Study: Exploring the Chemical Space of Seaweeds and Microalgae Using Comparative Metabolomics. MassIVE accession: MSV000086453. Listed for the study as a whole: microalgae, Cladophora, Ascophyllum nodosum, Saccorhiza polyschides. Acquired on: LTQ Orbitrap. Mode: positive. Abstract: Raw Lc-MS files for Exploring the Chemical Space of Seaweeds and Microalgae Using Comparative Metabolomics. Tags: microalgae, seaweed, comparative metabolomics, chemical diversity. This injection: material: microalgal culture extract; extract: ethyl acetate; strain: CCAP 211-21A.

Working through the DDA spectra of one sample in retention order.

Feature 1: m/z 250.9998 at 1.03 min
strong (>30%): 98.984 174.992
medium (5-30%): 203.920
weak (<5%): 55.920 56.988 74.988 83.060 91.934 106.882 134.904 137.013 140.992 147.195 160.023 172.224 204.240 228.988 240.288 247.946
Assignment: Ion formula C6H14Cl2O4P+; adduct and structure open. May be an in-source fragment. (p = 0.95)

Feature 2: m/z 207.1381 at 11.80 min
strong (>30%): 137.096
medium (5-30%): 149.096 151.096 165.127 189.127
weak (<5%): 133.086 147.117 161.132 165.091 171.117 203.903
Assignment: Ion formula C13H19O2+; adduct and structure open. (p = 1.00).
Peaks: 137.096 C9H13O+ loss of C4H6O; 147.117 C11H15+ loss of C2H4O2; 149.096 C10H13O+ loss of C3H6O; 165.127 C11H17O+ loss of C2H2O; 171.117 C13H15+ loss of 2 H2O; 189.127 C13H17O+ loss of H2O

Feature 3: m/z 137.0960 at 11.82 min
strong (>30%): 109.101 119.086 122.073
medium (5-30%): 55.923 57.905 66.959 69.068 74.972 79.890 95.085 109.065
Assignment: Ion formula C9H13O+; adduct and structure open. (p = 1.00).
Peaks: 95.085 C7H11+ loss of C2H2O; 109.065 C7H9O+ loss of C2H4; 109.101 C8H13+ loss of CO; 119.086 C9H11+ loss of H2O; 122.073 C8H10O+•
